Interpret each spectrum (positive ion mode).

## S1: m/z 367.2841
{81.0704;76% <C6H9+> | 83.0861;32% <C6H11+> | 93.0704;34% <C7H9+> | 95.0860;100% <C7H11+> | 97.1016;29% <C7H13+> | 107.0859;37% <C8H11+> | 109.1015;75% <C8H13+> | 119.0857;25% <C9H11+> | 121.1014;47% | 123.1170;38% <C9H15+> | 133.1013;28% | 135.1168;35% <C10H15+> | 149.1324;29% <C11H17+> | 303.2686;23% | 321.2782;30% | 331.2632;83% <C22H35O2+ loss of 2 H2O> | 349.2734;72% <C22H37O3+ loss of H2O> | 349.3110;32%}
Annotation: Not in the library, but it fragments like FA 20:2 offset by +58.0055 = +C2H2O2. 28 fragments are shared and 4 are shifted. Likely C22H38O4, observed as [M+H]+. Treat the relationship as a lead only. It comes off at 10.5 min.

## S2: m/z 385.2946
{81.0705;55% <C6H9+> | 83.0862;23% <C6H11+> | 93.0704;26% <C7H9+> | 95.0860;74% <C7H11+> | 97.1017;21% <C7H13+> | 107.0859;28% <C8H11+> | 109.1015;52% <C8H13+> | 111.0444;18% | 121.1014;33% | 123.1171;31% <C9H15+> | 133.1013;24% | 135.1169;25% <C10H15+> | 137.1325;18% <C10H17+> | 147.1168;20% <C11H15+> | 303.2682;24% <C21H35O+ loss of CH6O4> | 321.2790;43% <C21H37O2+ loss of CH2O2 + H2O> | 331.2632;100% <C22H35O2+ loss of 3 H2O> | 349.2736;90% <C22H37O3+ loss of 2 H2O>}
Annotation: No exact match. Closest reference: 8-hydroxy-8-(3-octyloxiran-2-yl)octanoic acid, CCCCCCCCC1OC1C(O)CCCCCCC(=O)O ([M+H]+ 315.2530), shifted by +70.0419 (+C4H6O). (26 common, 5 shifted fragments) Likely C22H40O5, observed as [M+H]+. The link is tentative. It comes off at 10.5 min.

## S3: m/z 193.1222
{81.0705;3% <C6H9+ loss of C6H8O2> | 91.0547;2% <C7H7+ loss of C5H10O2> | 95.0860;4% <C7H11+ loss of C5H6O2> | 105.0703;3% <C8H9+ loss of C4H8O2> | 109.0651;7% <C7H9O+ loss of C5H8O> | 109.1015;6% <C8H13+ loss of C4H4O2> | 119.0858;6% <C9H11+ loss of C3H6O2> | 122.0727;3% | 136.0883;5% | 137.0598;38% <C8H9O2+ loss of C4H8> | 137.0961;51% <C9H13O+ loss of C3H4O> | 147.1168;3% <C11H15+ loss of CH2O2> | 193.1223;100% <C12H17O2+ (precursor)>}
Annotation: Ion formula C12H17O2+; adduct and structure open. It comes off at 10.5 min.

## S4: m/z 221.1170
{81.0705;6% <C6H9+ loss of C7H8O3> | 95.0860;8% <C7H11+ loss of C6H6O3> | 105.0703;5% <C8H9+ loss of C5H8O3> | 109.1015;6% <C8H13+ loss of C5H4O3> | 133.1013;7% | 137.0597;14% <C8H9O2+ loss of C5H8O> | 161.0961;100% <C11H13O+ loss of C2H4O2> | 165.0547;74% <C9H9O3+ loss of C4H8> | 175.1118;23% <C12H15O+ loss of CH2O2> | 179.1066;61% <C11H15O2+ loss of C2H2O> | 203.1066;20% <C13H15O2+ loss of H2O> | 203.1795;5% | 221.1171;67% <C13H17O3+ (precursor)>}
Annotation: Ion formula C13H17O3+; adduct and structure open. Possibly formed in the source. It comes off at 10.6 min.

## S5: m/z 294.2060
{161.0960;40% <C11H13O+ loss of C6H15NO2> | 165.0546;21% <C9H9O3+ loss of C8H19N> | 175.1117;11% <C12H15O+ loss of C5H13NO2> | 179.1065;11% <C11H15O2+ loss of C6H13NO> | 203.1066;42% | 221.1170;100% <C13H17O3+ loss of C4H11N>}
Annotation: Ion formula C17H28NO3+; adduct and structure open. It comes off at 10.6 min.

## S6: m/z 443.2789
{81.0705;5% <C6H9+> | 95.0860;7% <C7H11+> | 107.0858;4% <C8H11+> | 109.1015;6% <C8H13+> | 121.1014;56% | 181.1223;100% <C11H17O2+> | 231.1380;6% <C15H19O2+> | 285.1481;7% <C18H21O3+ loss of C9H18O2> | 331.1541;4% <C19H23O5+ loss of C8H16> | 341.2111;15% <C22H29O3+ loss of C5H10O2>}
Annotation: Ion formula C27H39O5+; adduct and structure open. It comes off at 10.6 min.

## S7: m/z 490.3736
{104.1074;100% <C5H14NO+> | 132.1020;19% <C6H14NO2+> | 490.3741;82% <C26H52NO7+ (precursor)>}
Annotation: Ion formula C26H52NO7+; adduct and structure open. It comes off at 10.6 min.

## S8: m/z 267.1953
{81.0705;72% <C6H9+ loss of C10H18O3> | 83.0861;41% <C6H11+ loss of C10H16O3> | 93.0704;17% <C7H9+ loss of C9H18O3> | 95.0860;100% <C7H11+ loss of C9H16O3> | 97.1016;31% <C7H13+ loss of C9H14O3> | 107.0859;20% <C8H11+ loss of C8H16O3> | 109.1015;73% <C8H13+ loss of C8H14O3> | 119.0858;18% <C9H11+ loss of C7H16O3> | 121.1015;22% | 123.1170;41% <C9H15+ loss of C7H12O3> | 133.1013;23% | 135.1169;18% <C10H15+ loss of C6H12O3> | 137.1325;20% <C10H17+ loss of C6H10O3> | 147.1168;18% <C11H15+ loss of C5H12O3> | 207.1743;67% <C14H23O+ loss of C2H4O2> | 231.2107;22% | 249.2217;17% | 267.1963;30% <C16H27O3+ (precursor)>}
Annotation: Ion formula C16H27O3+; adduct and structure open. It comes off at 10.6 min.

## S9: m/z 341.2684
{81.0705;50% <C6H9+> | 83.0861;34% <C6H11+> | 93.0703;32% <C7H9+> | 95.0860;57% <C7H11+> | 97.1016;30% | 107.0859;33% <C8H11+> | 109.1015;41% <C8H13+> | 119.0858;19% <C9H11+> | 121.1013;48% | 123.1170;23% | 133.1013;22% | 135.1168;31% <C10H15+> | 147.1168;19% | 149.1325;18% <C11H17+ loss of C9H20O4> | 277.2522;22% | 305.2473;100% <C20H33O2+ loss of 2 H2O> | 323.2588;20% <C20H35O3+ loss of H2O> | 341.2668;62% <C20H37O4+ (precursor)>}
Annotation: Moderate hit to PGE1 alcohol, C(CCCC)C(O)C=CC1C(O)CC(=O)C1CCCCCCCO; C20H36O4 as [M+H]+. The formula is firmer than the structure. Could also be 11-deoxy Prostaglandin F1-beta (CCCCCC(O)C=CC1CCC(O)C1CCCCCCC(=O)O). It comes off at 10.6 min.

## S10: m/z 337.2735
{81.0704;73% <C6H9+> | 83.0861;56% <C6H11+> | 93.0703;33% <C7H9+> | 95.0860;95% <C7H11+> | 97.1016;44% <C7H13+> | 107.0859;39% <C8H11+> | 109.1015;82% <C8H13+> | 119.0857;26% <C9H11+> | 121.1014;48% | 123.1170;44% <C9H15+> | 133.1012;30% | 135.1168;40% <C10H15+> | 147.1167;29% <C11H15+ loss of C10H22O3> | 149.1324;31% <C11H17+ loss of C10H20O3> | 161.1323;25% <C12H17+ loss of C9H20O3> | 291.2677;48% | 319.2627;100% <C21H35O2+ loss of H2O> | 337.2729;73% <C21H37O3+ (precursor)>}
Annotation: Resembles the [M+H]+ spectrum of FA 20:2 (m/z 309.2788); the precursor differs by +CO. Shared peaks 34, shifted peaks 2. Likely C21H36O3, observed as [M+H]+. Treat the relationship as a lead only. It comes off at 10.7 min.

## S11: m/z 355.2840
{81.0705;33% <C6H9+> | 83.0861;22% <C6H11+> | 93.0704;16% <C7H9+> | 95.0860;37% <C7H11+> | 97.1016;23% <C7H13+> | 107.0859;20% <C8H11+> | 109.1015;30% <C8H13+> | 121.1014;23% | 123.1170;18% <C9H15+> | 133.1013;15% | 135.1168;18% <C10H15+> | 147.1169;14% <C11H15+> | 149.1325;15% <C11H17+> | 161.1325;13% <C12H17+ loss of C9H22O4> | 273.2575;16% <C20H33+ loss of CH6O4> | 291.2678;30% <C20H35O+ loss of CH2O2 + H2O> | 319.2629;100% <C21H35O2+ loss of 2 H2O> | 337.2734;35% <C21H37O3+ loss of H2O>}
Annotation: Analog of FA 20:2; mass difference +46.0055, +CH2O2. 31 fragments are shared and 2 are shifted. Likely C21H38O4, observed as [M+H]+. The scaffold is a hypothesis. It comes off at 10.7 min.

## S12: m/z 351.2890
{81.0705;56% <C6H9+> | 83.0861;30% <C6H11+> | 93.0703;28% <C7H9+> | 95.0860;69% <C7H11+> | 97.1016;28% <C7H13+> | 107.0859;35% <C8H11+> | 109.1015;48% <C8H13+> | 119.0856;17% <C9H11+> | 121.1014;35% | 123.1170;30% <C9H15+> | 133.1013;19% | 135.1168;29% <C10H15+> | 137.0963;17% <C9H13O+> | 147.1169;18% <C11H15+> | 149.1325;23% <C11H17+> | 305.2832;30% | 333.2784;100% <C22H37O2+ loss of H2O> | 351.2886;43% <C22H39O3+ (precursor)>}
Annotation: Ion formula C22H39O3+; adduct and structure open. It comes off at 10.7 min.

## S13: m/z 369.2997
{81.0705;34% <C6H9+> | 83.0861;23% <C6H11+> | 93.0704;16% <C7H9+> | 95.0860;44% <C7H11+> | 97.1016;26% <C7H13+> | 107.0859;19% <C8H11+> | 109.1015;35% <C8H13+> | 121.1013;24% | 123.1170;19% <C9H15+> | 133.1013;13% | 135.1169;20% <C10H15+> | 147.1169;14% <C11H15+> | 149.1324;15% <C11H17+> | 205.0836;17% | 305.2832;28% | 315.2682;16% <C22H35O+ loss of 3 H2O> | 333.2785;100% <C22H37O2+ loss of 2 H2O> | 351.2895;26% <C22H39O3+ loss of H2O>}
Annotation: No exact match. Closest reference: Nephromopsic acid, CCCCCCCCCCCCCC1OC(=O)C(C)C1C(=O)O ([M+H]+ 327.2530), shifted by +42.0470 (+C3H6). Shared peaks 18, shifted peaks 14. So [M+H]+ of C22H40O4. The scaffold is a hypothesis. It comes off at 10.8 min.

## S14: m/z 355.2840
{81.0705;39% <C6H9+> | 83.0861;25% <C6H11+> | 93.0704;21% <C7H9+> | 95.0860;47% <C7H11+> | 97.1016;27% <C7H13+> | 107.0859;24% <C8H11+> | 109.1015;40% <C8H13+> | 121.1014;34% | 123.1170;23% <C9H15+> | 133.1012;18% | 135.1170;21% <C10H15+> | 147.1167;17% <C11H15+> | 149.1325;15% <C11H17+> | 291.2685;14% <C20H35O+ loss of CH2O2 + H2O> | 305.2474;15% <C20H33O2+ loss of CH6O2> | 319.2632;58% <C21H35O2+ loss of 2 H2O> | 337.2737;16% <C21H37O3+ loss of H2O> | 355.2828;100% <C21H39O4+ (precursor)>}
Annotation: Ion formula C21H39O4+; adduct and structure open. It comes off at 10.8 min.

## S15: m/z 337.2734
{81.0705;81% <C6H9+> | 83.0861;61% <C6H11+> | 89.0603;31% | 93.0704;32% <C7H9+> | 95.0860;100% <C7H11+> | 97.1016;55% <C7H13+> | 107.0859;44% <C8H11+> | 109.1015;83% <C8H13+> | 121.1014;51% | 123.1170;47% <C9H15+> | 133.1012;29% | 135.1170;46% <C10H15+> | 147.1169;28% <C11H15+ loss of C10H22O3> | 149.1324;28% <C11H17+ loss of C10H20O3> | 151.0967;30% | 291.2680;28% <C20H35O+ loss of CH2O2> | 319.2628;90% <C21H35O2+ loss of H2O> | 337.2732;38% <C21H37O3+ (precursor)>}
Annotation: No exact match. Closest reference: FA 20:2 ([M+H]+ 309.2788), shifted by +27.9949 (+CO). 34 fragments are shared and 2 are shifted. That gives C21H36O3 ([M+H]+). Treat the relationship as a lead only. May be an in-source fragment of S14. It comes off at 10.8 min.

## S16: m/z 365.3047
{81.0705;49% <C6H9+> | 83.0861;26% <C6H11+> | 89.0602;21% | 93.0704;28% <C7H9+> | 95.0860;63% <C7H11+> | 97.1015;27% <C7H13+> | 107.0858;27% <C8H11+> | 109.1015;47% <C8H13+> | 119.0856;17% <C9H11+> | 121.1014;35% | 123.1170;29% <C9H15+> | 133.1012;20% | 135.1168;26% <C10H15+> | 147.1168;17% <C11H15+> | 149.1325;20% <C11H17+> | 319.2990;28% | 347.2944;100% <C23H39O2+ loss of H2O> | 365.3049;28% <C23H41O3+ (precursor)>}
Annotation: Level 3: related to FA 20:2, with +C3H4O (+56.0262 Da). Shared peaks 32, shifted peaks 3. Likely C23H40O3, observed as [M+H]+. The formula is firmer than the structure. It comes off at 10.9 min.

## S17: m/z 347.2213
{81.0705;10% <C6H9+> | 95.0860;11% <C7H11+> | 107.0859;12% <C8H11+> | 109.1015;11% <C8H13+> | 121.1014;15% | 123.0806;25% <C8H11O+> | 137.0961;16% <C9H13O+> | 147.1169;10% <C11H15+> | 151.1117;12% <C10H15O+ loss of C11H16O3> | 165.1273;15% <C11H17O+ loss of C10H14O3> | 175.1118;25% <C12H15O+ loss of C9H16O3> | 193.1223;62% <C12H17O2+ loss of C9H14O2> | 205.1588;10% <C14H21O+ loss of C7H10O3> | 229.1586;12% <C16H21O+ loss of C5H10O3> | 247.1690;10% <C16H23O2+ loss of C5H8O2> | 271.1693;11% <C18H23O2+ loss of C3H8O2> | 289.1798;52% <C18H25O3+ loss of C3H6O> | 347.2218;100% <C21H31O4+ (precursor)>}
Annotation: Ion formula C21H31O4+; adduct and structure open. It comes off at 10.9 min.

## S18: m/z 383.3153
{81.0705;22% <C6H9+> | 83.0861;20% <C6H11+> | 93.0704;12% <C7H9+> | 95.0860;31% <C7H11+> | 97.1016;22% <C7H13+> | 107.0860;14% <C8H11+> | 109.1016;26% <C8H13+> | 111.1171;10% <C8H15+> | 121.1014;19% | 123.1171;14% <C9H15+> | 133.1013;11% | 135.1169;16% <C10H15+> | 147.1168;12% <C11H15+> | 149.1324;13% <C11H17+> | 319.2992;19% <C22H39O+ loss of CH2O2 + H2O> | 329.2835;11% <C23H37O+ loss of 3 H2O> | 347.2945;100% <C23H39O2+ loss of 2 H2O> | 365.3045;18% <C23H41O3+ loss of H2O>}
Annotation: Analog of Acaranoic acid (CCCCCCCCCCC1CC(C(=O)O)C(C)C(=O)O1); mass difference +84.0939, +C6H12. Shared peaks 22, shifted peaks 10. Formula C23H42O4, [M+H]+. The link is tentative. It comes off at 10.9 min.

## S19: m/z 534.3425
{107.0859;12% <C8H11+> | 121.1014;10% | 149.0961;39% <C10H13O+> | 187.1480;9% <C14H19+> | 191.1067;23% <C12H15O2+> | 201.1637;27% <C15H21+> | 207.1378;12% <C13H19O2+> | 215.1431;11% <C15H19O+> | 219.1016;18% <C13H15O3+> | 229.1587;67% <C16H21O+> | 237.1120;10% <C13H17O4+> | 247.1691;47% <C16H23O2+> | 257.1534;30% <C17H21O2+> | 275.1640;100% <C17H23O3+> | 293.1744;64% <C17H25O4+> | 311.1852;14% <C17H27O5+> | 471.3102;46% <C29H43O5+ loss of CH5NO2> | 517.3159;63% <C30H45O7+ loss of NH3>}
Annotation: Ion C30H48NO7+, likely [M+NH4]+ of C30H44O7; structure open. It comes off at 11.0 min.

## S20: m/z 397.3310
{81.0705;46% <C6H9+> | 83.0861;39% <C6H11+> | 93.0704;22% <C7H9+> | 95.0860;65% <C7H11+> | 97.1016;40% <C7H13+> | 107.0859;30% <C8H11+> | 109.1015;55% <C8H13+> | 111.1171;20% <C8H15+> | 121.1014;32% | 123.1170;38% <C9H15+> | 133.1012;20% | 135.1169;31% <C10H15+> | 137.1324;19% <C10H17+> | 149.1325;21% <C11H17+> | 163.1482;21% <C12H19+> | 333.3143;26% | 361.3100;100% <C24H41O2+ loss of 2 H2O> | 379.3207;39% <C24H43O3+ loss of H2O>}
Annotation: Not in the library, but it fragments like FA 20:2 offset by +88.0524 = +C4H8O2. (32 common, 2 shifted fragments) Ion C24H45O4+, neutral C24H44O4. The formula is firmer than the structure. It comes off at 11.0 min.

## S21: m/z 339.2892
{81.0705;91% <C6H9+> | 83.0861;42% <C6H11+> | 85.1018;21% <C6H13+> | 93.0704;29% <C7H9+> | 95.0860;100% <C7H11+> | 97.0653;18% <C6H9O+> | 97.1017;39% <C7H13+> | 107.0859;45% <C8H11+> | 109.1015;74% <C8H13+> | 111.0808;18% <C7H11O+> | 121.1014;54% | 123.1169;42% <C9H15+> | 135.1168;45% <C10H15+> | 137.1325;23% <C10H17+> | 149.1326;34% <C11H17+ loss of C10H22O3> | 163.1479;22% <C12H19+ loss of C9H20O3> | 303.2687;26% <C21H35O+ loss of 2 H2O> | 321.2784;93% <C21H37O2+ loss of H2O>}
Annotation: Ion formula C21H39O3+; adduct and structure open. It comes off at 11.0 min.

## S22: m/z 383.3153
{81.0705;44% <C6H9+> | 83.0861;25% <C6H11+> | 93.0704;24% <C7H9+> | 95.0860;59% <C7H11+> | 97.1017;28% <C7H13+> | 107.0860;26% <C8H11+> | 109.1016;44% <C8H13+> | 121.1013;32% | 123.1171;27% <C9H15+> | 133.1014;16% | 135.1169;25% <C10H15+> | 137.1324;16% <C10H17+> | 147.1169;19% <C11H15+> | 149.1325;21% <C11H17+> | 175.0157;17% | 319.2989;27% | 347.2941;100% <C23H39O2+ loss of 2 H2O> | 365.3050;17% <C23H41O3+ loss of H2O>}
Annotation: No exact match. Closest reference: Acaranoic acid, CCCCCCCCCCC1CC(C(=O)O)C(C)C(=O)O1 ([M+H]+ 299.2217), shifted by +84.0939 (+C6H12). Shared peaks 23, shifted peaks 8. Likely C23H42O4, observed as [M+H]+. Treat the relationship as a lead only. It comes off at 11.0 min.

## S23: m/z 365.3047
{81.0705;81% <C6H9+> | 83.0861;46% <C6H11+> | 93.0704;47% <C7H9+> | 95.0860;86% <C7H11+> | 97.1016;46% <C7H13+> | 107.0858;53% <C8H11+> | 109.1015;100% <C8H13+> | 111.1170;25% <C8H15+> | 119.0857;27% <C9H11+> | 121.1014;65% | 123.0809;32% <C8H11O+> | 123.1170;51% <C9H15+> | 133.1013;30% | 135.1169;56% <C10H15+> | 147.1167;26% <C11H15+> | 193.1221;26% <C12H17O2+ loss of C11H24O> | 347.2571;40% | 347.2949;79% <C23H39O2+ loss of H2O>}
Annotation: Level 3: related to FA 20:2, with +C3H4O (+56.0262 Da). 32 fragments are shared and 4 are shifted. That gives C23H40O3 ([M+H]+). The link is tentative. Possibly an in-source product of S22. It comes off at 11.0 min.

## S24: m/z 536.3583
{95.0861;21% <C7H11+> | 121.1014;26% | 133.1013;22% | 153.0911;20% <C9H13O2+> | 165.0546;42% <C9H9O3+> | 193.1224;100% <C12H17O2+> | 207.1379;53% <C13H19O2+> | 209.1177;25% <C12H17O3+> | 221.1172;94% <C13H17O3+> | 237.1118;27% <C13H17O4+> | 239.1278;58% <C13H19O4+> | 249.1850;41% <C16H25O2+> | 267.1954;32% <C16H27O3+> | 277.1793;22% | 295.1906;52% <C17H27O4+> | 445.2586;50% | 473.3269;21% <C29H45O5+ loss of CH5NO2> | 501.3204;84% <C30H45O6+ loss of H2O + NH3>}
Annotation: Ion C30H50NO7+, likely [M+NH4]+ of C30H46O7; structure open. It comes off at 11.1 min.

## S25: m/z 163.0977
{81.0454;34% <C4H5N2+ loss of C4H6N2> | 82.0532;27% | 95.0609;14% <C5H7N2+ loss of C3H4N2> | 97.0765;17% <C5H9N2+ loss of C3H2N2> | 121.0763;7% <C7H9N2+ loss of CH2N2> | 122.0715;97% <C6H8N3+ loss of C2H3N> | 123.0793;27% <C6H9N3+•> | 136.0870;40% <C7H10N3+ loss of HCN> | 140.0818;10% | 146.0712;5% <C8H8N3+ loss of NH3> | 163.0979;100% <C8H11N4+ (precursor)>}
Annotation: Ion formula C8H11N4+; adduct and structure open. It comes off at 11.1 min.

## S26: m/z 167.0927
{109.0764;7% <C6H9N2+ loss of CH2N2O> | 125.0824;100% <C5H9N4+ loss of C2H2O> | 150.1026;9% | 167.0928;11% <C7H11N4O+ (precursor)>}
Annotation: Ion C7H11N4O+, likely [M+H]+ of C7H10N4O; structure open. Likely class: Organonitrogen compounds. It comes off at 11.2 min.
Chance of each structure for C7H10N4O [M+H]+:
- CC(=O)Nc1nc(C)nc(C)n1 (in silico): 0.06
- CC(=O)Nc1nnc(C)c(C)n1 (in silico): 0.05
- N-[6-(methylamino)pyrimidin-4-yl]acetamide, CNc1cc(NC(C)=O)ncn1: 0.04
- other: 0.85

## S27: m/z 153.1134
{83.0610;4% <C4H7N2+ loss of C3H6N2> | 85.0766;18% <C4H9N2+ loss of C3H4N2> | 95.0609;25% <C5H7N2+ loss of C2H6N2> | 109.0764;9% <C6H9N2+ loss of CH4N2> | 110.0717;47% <C5H8N3+ loss of C2H5N> | 111.0796;43% | 111.0918;28% <C6H11N2+ loss of CH2N2> | 112.0873;100% <C5H10N3+ loss of C2H3N> | 126.1026;5% <C6H12N3+ loss of HCN> | 136.0870;39% <C7H10N3+ loss of NH3> | 153.1134;85% <C7H13N4+ (precursor)>}
Annotation: Ion formula C7H13N4+; adduct and structure open. It comes off at 11.2 min.

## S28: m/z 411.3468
{81.0705;29% <C6H9+> | 83.0861;19% <C6H11+> | 93.0702;17% <C7H9+> | 95.0860;40% <C7H11+> | 97.1017;19% <C7H13+> | 107.0859;19% <C8H11+> | 109.1015;30% <C8H13+> | 121.1015;26% | 123.1171;24% <C9H15+> | 133.1011;13% | 135.1169;22% <C10H15+> | 137.1323;11% <C10H17+> | 147.1171;14% <C11H15+> | 149.1328;19% <C11H17+> | 163.1481;11% <C12H19+> | 347.3321;16% <C24H43O+ loss of CH2O2 + H2O> | 357.3162;12% <C25H41O+ loss of 3 H2O> | 375.3259;100% <C25H43O2+ loss of 2 H2O>}
Annotation: Ion formula C25H47O4+; adduct and structure open. It comes off at 11.2 min.

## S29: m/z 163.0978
{81.0454;32% <C4H5N2+ loss of C4H6N2> | 82.0532;26% | 95.0609;15% <C5H7N2+ loss of C3H4N2> | 97.0765;18% <C5H9N2+ loss of C3H2N2> | 120.0560;4% <C6H6N3+ loss of C2H5N> | 121.0762;7% <C7H9N2+ loss of CH2N2> | 122.0715;92% <C6H8N3+ loss of C2H3N> | 123.0793;26% <C6H9N3+•> | 136.0870;41% <C7H10N3+ loss of HCN> | 140.0819;10% | 146.0712;5% <C8H8N3+ loss of NH3> | 163.0979;100% <C8H11N4+ (precursor)>}
Annotation: Ion formula C8H11N4+; adduct and structure open. It comes off at 11.2 min.

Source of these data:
Source given for the study: environmental samples
Instrument: Q Exactive
Preparation in this study: Seawater spiked with xenobiotics, stored at pH 2 or pH 7 for 20 h, solid phase extraction on PPL resin, LC-MS on Q Exactive.
This injection: storage ph: 7; material: seawater extracted on PPL resin; treatment: xenobiotic mix spike; setting: coastal seawater pier; dose: 100 ng; time: 20 h
Dataset: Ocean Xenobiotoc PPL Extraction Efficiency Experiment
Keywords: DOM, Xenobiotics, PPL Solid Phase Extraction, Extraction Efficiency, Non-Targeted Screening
